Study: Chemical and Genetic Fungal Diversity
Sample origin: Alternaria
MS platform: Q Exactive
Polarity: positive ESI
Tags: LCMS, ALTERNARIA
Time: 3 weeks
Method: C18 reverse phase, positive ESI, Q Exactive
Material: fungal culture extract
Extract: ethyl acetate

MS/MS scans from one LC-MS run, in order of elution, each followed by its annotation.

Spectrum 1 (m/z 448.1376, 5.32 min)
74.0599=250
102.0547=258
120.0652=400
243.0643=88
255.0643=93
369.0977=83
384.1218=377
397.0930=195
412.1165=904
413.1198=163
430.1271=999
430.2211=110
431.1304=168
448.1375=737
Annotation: Level 4: C25H21NO7 | [M+H]+.
Annotated peaks: 448.1375: C25H22NO7+ (precursor); 430.1271: C25H20NO6+ (H2O lost); 412.1165: C25H18NO5+ (2 H2O lost); 397.0930: C24H15NO5+•; 384.1218: C24H18NO4+ (CH2O2 + H2O lost); 255.0643: C15H11O4+; 243.0643: C14H11O4+; 120.0652: C4H10NO3+; 102.0547: C4H8NO2+; 74.0599: C3H8NO+

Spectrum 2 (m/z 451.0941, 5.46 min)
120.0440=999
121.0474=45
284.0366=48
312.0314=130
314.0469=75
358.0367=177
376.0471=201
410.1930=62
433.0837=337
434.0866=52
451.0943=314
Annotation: Likely formula C23H18N2O6S ([M+H]+, ion C23H19N2O6S+). Estimated probability 0.95.
Annotated peaks: 451.0943: C23H19N2O6S+ (precursor); 433.0837: C23H17N2O5S+ (H2O lost); 358.0367: C17H12NO6S+ (C6H7N lost); 314.0469: C16H12NO4S+; 312.0314: C16H10NO4S+; 284.0366: C15H10NO3S+; 120.0440: C7H6NO+

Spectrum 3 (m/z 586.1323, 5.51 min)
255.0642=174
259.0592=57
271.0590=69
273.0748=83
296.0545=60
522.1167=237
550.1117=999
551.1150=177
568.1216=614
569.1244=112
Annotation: Likely formula C31H23NO11 ([M+H]+, ion C31H24NO11+). Estimated probability 0.98.
Annotated peaks: 568.1216: C31H22NO10+ (H2O lost); 550.1117: C31H20NO9+ (2 H2O lost); 522.1167: C30H20NO8+ (CH2O2 + H2O lost); 296.0545: C16H10NO5+; 273.0748: C15H13O5+; 271.0590: C15H11O5+; 259.0592: C14H11O5+; 255.0642: C15H11O4+

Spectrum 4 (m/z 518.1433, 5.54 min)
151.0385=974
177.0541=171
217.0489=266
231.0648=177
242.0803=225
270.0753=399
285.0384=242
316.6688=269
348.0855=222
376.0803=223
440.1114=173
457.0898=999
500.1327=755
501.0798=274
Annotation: Ion formula probably C28H24NO9+. Estimated probability 0.83.
Annotated peaks: 500.1327: C28H22NO8+ (H2O lost); 457.0898: C26H17O8+ (C2H7NO lost); 440.1114: C26H18NO6+ (C2H6O3 lost); 376.0803: C21H14NO6+; 348.0855: C20H14NO5+; 285.0384: C15H9O6+; 270.0753: C15H12NO4+; 242.0803: C14H12NO3+; 231.0648: C13H11O4+; 217.0489: C12H9O4+; 177.0541: C10H9O3+; 151.0385: C8H7O3+

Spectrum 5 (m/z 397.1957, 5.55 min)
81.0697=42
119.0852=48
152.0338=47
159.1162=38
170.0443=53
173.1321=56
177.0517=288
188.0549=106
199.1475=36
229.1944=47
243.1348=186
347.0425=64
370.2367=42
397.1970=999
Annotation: Likely formula C22H30O5 ([M+Na]+, ion C22H30NaO5+). Estimated probability 0.93.
Annotated peaks: 397.1970: C22H30NaO5+ (precursor); 243.1348: C14H20NaO2+; 229.1944: C17H25+; 199.1475: C15H19+; 177.0517: C8H10NaO3+; 173.1321: C13H17+; 159.1162: C12H15+; 119.0852: C9H11+; 81.0697: C6H9+

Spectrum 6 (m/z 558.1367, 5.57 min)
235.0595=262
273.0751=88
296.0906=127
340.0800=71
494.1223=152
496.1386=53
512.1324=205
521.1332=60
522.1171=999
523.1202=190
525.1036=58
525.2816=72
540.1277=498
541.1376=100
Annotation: Likely formula C30H23NO10 ([M+H]+, ion C30H24NO10+). Estimated probability 0.95.
Annotated peaks: 540.1277: C30H22NO9+ (H2O lost); 522.1171: C30H20NO8+ (2 H2O lost); 512.1324: C29H22NO8+ (CH2O2 lost); 496.1386: C29H22NO7+ (CH2O3 lost); 494.1223: C29H20NO7+ (CH2O2 + H2O lost); 340.0800: C18H14NO6+; 296.0906: C17H14NO4+; 273.0751: C15H13O5+; 235.0595: C12H11O5+

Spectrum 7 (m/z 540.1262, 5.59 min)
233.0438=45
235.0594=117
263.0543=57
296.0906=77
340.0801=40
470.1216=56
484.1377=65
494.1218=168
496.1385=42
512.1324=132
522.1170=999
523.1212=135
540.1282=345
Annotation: Likely formula C30H21NO9 ([M+H]+, ion C30H22NO9+). Estimated probability 0.98.
Annotated peaks: 540.1282: C30H22NO9+ (precursor); 522.1170: C30H20NO8+ (H2O lost); 512.1324: C29H22NO8+ (CO lost); 496.1385: C29H22NO7+ (CO2 lost); 494.1218: C29H20NO7+ (CH2O2 lost); 484.1377: C28H22NO7+ (C2O2 lost); 470.1216: C27H20NO7+ (C3H2O2 lost); 340.0801: C18H14NO6+; 296.0906: C17H14NO4+; 263.0543: C13H11O6+; 235.0594: C12H11O5+; 233.0438: C12H9O5+
Ranked candidates for C30H21NO9 [M+H]+: Fredericamycin A, CC=CC=Cc1cc2cc3c(c(O)c2c(=O)[nH]1)C1(CC3)C(O)=c2c(=O)c3c(=O)cc(OC)c(=O)c=3c(=O)c2=C1O, p=0.37; something else, p=0.63

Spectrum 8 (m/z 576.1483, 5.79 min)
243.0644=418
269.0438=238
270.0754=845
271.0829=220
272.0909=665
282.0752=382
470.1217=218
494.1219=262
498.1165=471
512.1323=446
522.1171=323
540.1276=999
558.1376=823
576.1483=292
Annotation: Ion formula probably C30H26NO11+. Estimated probability 0.87.
Annotated peaks: 576.1483: C30H26NO11+ (precursor); 558.1376: C30H24NO10+ (H2O lost); 540.1276: C30H22NO9+ (2 H2O lost); 522.1171: C30H20NO8+ (3 H2O lost); 512.1323: C29H22NO8+ (CH2O2 + H2O lost); 498.1165: C28H20NO8+ (C2H6O3 lost); 494.1219: C29H20NO7+ (CH6O4 lost); 470.1217: C27H20NO7+; 282.0752: C16H12NO4+; 272.0909: C15H14NO4+; 271.0829: C15H13NO4+•; 270.0754: C15H12NO4+; 269.0438: C15H9O5+; 243.0644: C14H11O4+

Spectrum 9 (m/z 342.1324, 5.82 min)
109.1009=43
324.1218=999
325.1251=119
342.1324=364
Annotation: Likely formula C19H19NO5 ([M+H]+, ion C19H20NO5+). Estimated probability 0.91.
Annotated peaks: 342.1324: C19H20NO5+ (precursor); 324.1218: C19H18NO4+ (H2O lost); 109.1009: C8H13+

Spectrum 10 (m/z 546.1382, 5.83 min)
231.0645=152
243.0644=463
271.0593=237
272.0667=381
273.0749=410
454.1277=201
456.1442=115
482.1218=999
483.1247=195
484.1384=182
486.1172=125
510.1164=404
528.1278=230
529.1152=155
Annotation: Likely formula C29H23NO10 ([M+H]+, ion C29H24NO10+). Estimated probability 0.99.
Annotated peaks: 528.1278: C29H22NO9+ (H2O lost); 510.1164: C29H20NO8+ (2 H2O lost); 486.1172: C27H20NO8+ (C2H4O2 lost); 484.1384: C28H22NO7+ (CH2O3 lost); 482.1218: C28H20NO7+ (CH2O2 + H2O lost); 456.1442: C27H22NO6+ (C2H2O4 lost); 454.1277: C27H20NO6+ (C2H4O4 lost); 273.0749: C15H13O5+; 272.0667: C15H12O5+•; 271.0593: C15H11O5+; 243.0644: C14H11O4+; 231.0645: C13H11O4+

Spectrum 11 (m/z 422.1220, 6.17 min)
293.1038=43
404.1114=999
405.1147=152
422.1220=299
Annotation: Precursor ion composition C23H20NO7+; no structure assigned.
Annotated peaks: 422.1220: C23H20NO7+ (precursor); 404.1114: C23H18NO6+ (H2O lost)

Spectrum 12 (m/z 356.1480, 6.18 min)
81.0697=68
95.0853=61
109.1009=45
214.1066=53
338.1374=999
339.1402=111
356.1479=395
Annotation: Likely formula C20H21NO5 ([M+H]+, ion C20H22NO5+). Estimated probability 0.86.
Annotated peaks: 356.1479: C20H22NO5+ (precursor); 338.1374: C20H20NO4+ (H2O lost); 214.1066: C10H16NO4+; 109.1009: C8H13+; 95.0853: C7H11+; 81.0697: C6H9+
Ranked candidates for C20H21NO5 [M+H]+: COc1ccc(C(O)c2nccc3cc(OC)c(OC)cc23)cc1OC, p=0.10; C=CCN1CCC23c4c5ccc(OC)c4OC2C(=O)C=CC3(O)C1C5O, p=0.09; O=C1c2ccc(O)c3c2C24CCN(CC5CC5)C1C2(O)CCC(=O)C4O3, p=0.04; something else, p=0.77

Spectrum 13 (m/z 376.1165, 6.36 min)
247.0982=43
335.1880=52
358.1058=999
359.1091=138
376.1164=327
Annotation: Level 4: C22H18NO5+.
Annotated peaks: 376.1164: C22H18NO5+ (precursor); 358.1058: C22H16NO4+ (H2O lost)

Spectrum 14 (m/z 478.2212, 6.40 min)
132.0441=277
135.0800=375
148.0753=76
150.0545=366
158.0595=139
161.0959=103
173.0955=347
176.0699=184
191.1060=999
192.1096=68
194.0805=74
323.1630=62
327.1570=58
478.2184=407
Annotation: Likely formula C28H31NO6 ([M+H]+, ion C28H32NO6+). Likely class: Benzene and substituted derivatives. Estimated probability 0.92.
Annotated peaks: 478.2184: C28H32NO6+ (precursor); 327.1570: C20H23O4+; 323.1630: C21H23O3+; 194.0805: C10H12NO3+; 191.1060: C12H15O2+; 176.0699: C10H10NO2+; 173.0955: C12H13O+; 161.0959: C11H13O+; 158.0595: C10H8NO+; 150.0545: C8H8NO2+; 148.0753: C9H10NO+; 135.0800: C9H11O+; 132.0441: C8H6NO+
Ranked candidates for C28H31NO6 [M+H]+: CC(C)(c1ccc(OCC(O)CNc2ccccc2C(=O)O)cc1)c1ccc(OCC2CO2)cc1 (in silico), p=0.22; something else, p=0.78

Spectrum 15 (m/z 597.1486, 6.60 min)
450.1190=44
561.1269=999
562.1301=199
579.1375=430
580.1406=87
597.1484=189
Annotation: Ion C22H23F2N8O10+; neutral C22H22F2N8O10, RDBE 15; structure open.
Annotated peaks: 597.1484: C22H23F2N8O10+ (precursor); 579.1375: C22H21F2N8O9+ (H2O lost); 561.1269: C22H19F2N8O8+ (2 H2O lost)

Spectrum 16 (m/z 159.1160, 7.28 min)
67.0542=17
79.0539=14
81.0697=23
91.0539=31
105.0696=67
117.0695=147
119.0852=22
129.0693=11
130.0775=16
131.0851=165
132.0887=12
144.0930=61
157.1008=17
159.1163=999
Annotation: Composition C12H15+; not identified further. Estimated probability 1.00.
Annotated peaks: 159.1163: C12H15+ (precursor); 144.0930: C11H12+•; 131.0851: C10H11+ (C2H4 lost); 129.0693: C10H9+ (C2H6 lost); 119.0852: C9H11+ (C3H4 lost); 117.0695: C9H9+ (C3H6 lost); 105.0696: C8H9+ (C4H6 lost); 91.0539: C7H7+ (C5H8 lost); 81.0697: C6H9+ (C6H6 lost); 79.0539: C6H7+ (C6H8 lost); 67.0542: C5H7+ (C7H8 lost)

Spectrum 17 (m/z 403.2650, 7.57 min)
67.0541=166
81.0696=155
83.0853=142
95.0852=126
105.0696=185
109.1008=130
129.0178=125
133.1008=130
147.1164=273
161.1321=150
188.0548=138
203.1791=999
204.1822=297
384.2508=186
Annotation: The ion is best explained as C17H35N6O5+.
Annotated peaks: 188.0548: C7H10NO5+; 161.1321: C12H17+; 147.1164: C11H15+; 133.1008: C10H13+; 129.0178: C5H5O4+; 109.1008: C8H13+; 105.0696: C8H9+; 95.0852: C7H11+; 83.0853: C6H11+; 81.0696: C6H9+; 67.0541: C5H7+

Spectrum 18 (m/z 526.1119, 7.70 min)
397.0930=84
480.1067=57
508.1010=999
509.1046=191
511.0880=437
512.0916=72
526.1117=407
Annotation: Composition C29H20NO9+; not identified further. Estimated probability 0.95.
Annotated peaks: 526.1117: C29H20NO9+ (precursor); 511.0880: C28H17NO9+•; 508.1010: C29H18NO8+ (H2O lost); 480.1067: C28H18NO7+ (CH2O2 lost)

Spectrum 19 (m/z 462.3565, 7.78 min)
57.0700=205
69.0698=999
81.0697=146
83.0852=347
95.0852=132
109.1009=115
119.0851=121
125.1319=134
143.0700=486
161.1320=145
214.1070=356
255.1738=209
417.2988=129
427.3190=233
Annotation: Composition C28H48NO4+; not identified further. Estimated probability 1.00.
Annotated peaks: 427.3190: C28H43O3+ (H2O + NH3 lost); 417.2988: C26H41O4+ (C2H7N lost); 214.1070: C10H16NO4+; 161.1320: C12H17+; 143.0700: C7H11O3+; 125.1319: C9H17+; 119.0851: C9H11+; 109.1009: C8H13+; 95.0852: C7H11+; 83.0852: C6H11+; 81.0697: C6H9+; 69.0698: C5H9+; 57.0700: C4H9+

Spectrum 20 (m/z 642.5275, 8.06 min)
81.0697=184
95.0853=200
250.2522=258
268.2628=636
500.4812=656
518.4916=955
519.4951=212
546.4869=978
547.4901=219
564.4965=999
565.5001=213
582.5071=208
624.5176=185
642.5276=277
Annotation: Ion formula probably C37H72NO7+. Estimated probability 0.81.
Annotated peaks: 642.5276: C37H72NO7+ (precursor); 624.5176: C37H70NO6+ (H2O lost); 582.5071: C35H68NO5+ (C2H4O2 lost); 564.4965: C35H66NO4+ (C2H6O3 lost); 546.4869: C35H64NO3+ (C2H8O4 lost); 518.4916: C34H64NO2+; 500.4812: C34H62NO+; 268.2628: C17H34NO+; 250.2522: C17H32N+; 95.0853: C7H11+; 81.0697: C6H9+

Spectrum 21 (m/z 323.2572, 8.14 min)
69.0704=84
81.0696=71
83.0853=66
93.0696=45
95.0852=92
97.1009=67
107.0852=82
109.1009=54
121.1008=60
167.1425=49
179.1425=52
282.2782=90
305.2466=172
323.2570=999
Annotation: Composition C20H35O3+; not identified further. Estimated probability 1.00.
Annotated peaks: 323.2570: C20H35O3+ (precursor); 305.2466: C20H33O2+ (H2O lost); 179.1425: C12H19O+; 167.1425: C11H19O+; 121.1008: C9H13+; 109.1009: C8H13+; 107.0852: C8H11+; 97.1009: C7H13+; 95.0852: C7H11+; 93.0696: C7H9+; 83.0853: C6H11+; 81.0696: C6H9+; 69.0704: C5H9+

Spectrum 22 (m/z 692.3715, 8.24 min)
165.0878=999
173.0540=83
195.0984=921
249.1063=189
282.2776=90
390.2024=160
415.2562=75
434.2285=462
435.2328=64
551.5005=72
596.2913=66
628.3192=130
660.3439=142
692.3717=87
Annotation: Formula C40H46FN7O3 ([M+H]+), rings plus double bonds: 21. No structure assigned.
Annotated peaks: 692.3717: C40H47FN7O3+ (precursor); 660.3439: C39H43FN7O2+ (CH4O lost); 596.2913: C37H35FN7+ (C3H12O3 lost); 282.2776: C18H36NO+; 249.1063: C18H14F+; 195.0984: C7H11N6O+; 165.0878: C6H9N6+

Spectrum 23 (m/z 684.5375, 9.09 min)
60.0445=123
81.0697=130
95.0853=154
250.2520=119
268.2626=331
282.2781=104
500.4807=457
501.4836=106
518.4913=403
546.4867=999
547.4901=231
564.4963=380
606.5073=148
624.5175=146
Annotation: Ion formula probably C39H74NO8+. Estimated probability 0.77.
Annotated peaks: 624.5175: C37H70NO6+ (C2H4O2 lost); 606.5073: C37H68NO5+ (C2H6O3 lost); 564.4963: C35H66NO4+; 546.4867: C35H64NO3+; 518.4913: C34H64NO2+; 500.4807: C34H62NO+; 282.2781: C18H36NO+; 268.2626: C17H34NO+; 250.2520: C17H32N+; 95.0853: C7H11+; 81.0697: C6H9+; 60.0445: C2H6NO+

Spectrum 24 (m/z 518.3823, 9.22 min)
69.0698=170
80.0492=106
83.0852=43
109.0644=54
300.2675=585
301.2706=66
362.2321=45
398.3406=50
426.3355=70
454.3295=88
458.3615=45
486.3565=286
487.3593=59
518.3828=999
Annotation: Composition C31H52NO5+; not identified further. Estimated probability 0.93.
Annotated peaks: 518.3828: C31H52NO5+ (precursor); 486.3565: C30H48NO4+ (CH4O lost); 458.3615: C29H48NO3+ (C2H4O2 lost); 454.3295: C29H44NO3+ (C2H8O2 lost); 426.3355: C28H44NO2+ (C3H8O3 lost); 398.3406: C27H44NO+; 362.2321: C21H32NO4+; 300.2675: C21H34N+; 109.0644: C7H9O+; 83.0852: C6H11+; 80.0492: C5H6N+; 69.0698: C5H9+

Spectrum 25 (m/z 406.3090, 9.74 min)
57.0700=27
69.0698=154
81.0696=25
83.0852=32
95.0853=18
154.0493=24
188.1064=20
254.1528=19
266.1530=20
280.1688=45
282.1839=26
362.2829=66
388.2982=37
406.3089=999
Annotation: Ion formula probably C28H40NO+. This ion alone may not settle the call. Estimated probability 0.63.
Annotated peaks: 406.3089: C28H40NO+ (precursor); 388.2982: C28H38N+ (H2O lost); 362.2829: C26H36N+ (C2H4O lost); 282.1839: C19H24NO+; 280.1688: C19H22NO+; 266.1530: C18H20NO+; 254.1528: C17H20NO+; 188.1064: C12H14NO+; 95.0853: C7H11+; 83.0852: C6H11+; 81.0696: C6H9+; 69.0698: C5H9+; 57.0700: C4H9+

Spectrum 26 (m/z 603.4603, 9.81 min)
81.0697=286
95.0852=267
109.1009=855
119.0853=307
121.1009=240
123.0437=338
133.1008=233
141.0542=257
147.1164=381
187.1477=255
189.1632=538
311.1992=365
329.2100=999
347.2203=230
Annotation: Likely formula C37H62O6 ([M+H]+, ion C37H63O6+). Estimated probability 0.79.
Annotated peaks: 347.2203: C21H31O4+; 329.2100: C21H29O3+; 311.1992: C21H27O2+; 189.1632: C14H21+; 187.1477: C14H19+; 147.1164: C11H15+; 141.0542: C7H9O3+; 133.1008: C10H13+; 123.0437: C7H7O2+; 121.1009: C9H13+; 119.0853: C9H11+; 109.1009: C8H13+; 95.0852: C7H11+; 81.0697: C6H9+

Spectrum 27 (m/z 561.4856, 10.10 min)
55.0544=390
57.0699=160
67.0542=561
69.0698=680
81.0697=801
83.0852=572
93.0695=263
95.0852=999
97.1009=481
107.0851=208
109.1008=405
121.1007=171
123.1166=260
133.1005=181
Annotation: Composition C36H65O4+; not identified further. Estimated probability 1.00.
Annotated peaks: 133.1005: C10H13+; 123.1166: C9H15+; 121.1007: C9H13+; 109.1008: C8H13+; 107.0851: C8H11+; 97.1009: C7H13+; 95.0852: C7H11+; 93.0695: C7H9+; 83.0852: C6H11+; 81.0697: C6H9+; 69.0698: C5H9+; 67.0542: C5H7+; 57.0699: C4H9+; 55.0544: C4H7+

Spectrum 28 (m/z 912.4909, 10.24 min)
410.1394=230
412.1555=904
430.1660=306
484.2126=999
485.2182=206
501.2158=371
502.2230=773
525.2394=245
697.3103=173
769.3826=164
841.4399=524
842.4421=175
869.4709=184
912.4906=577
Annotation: Unknown.

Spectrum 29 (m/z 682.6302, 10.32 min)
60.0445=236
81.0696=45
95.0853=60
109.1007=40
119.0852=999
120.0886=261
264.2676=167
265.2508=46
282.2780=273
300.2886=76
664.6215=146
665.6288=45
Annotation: Likely formula C42H83NO5 ([M+H]+, ion C42H84NO5+). Likely class: Sphingolipids. Estimated probability 0.93.
Annotated peaks: 664.6215: C42H82NO4+ (H2O lost); 300.2886: C18H38NO2+; 282.2780: C18H36NO+; 264.2676: C18H34N+; 119.0852: C9H11+; 109.1007: C8H13+; 95.0853: C7H11+; 81.0696: C6H9+; 60.0445: C2H6NO+
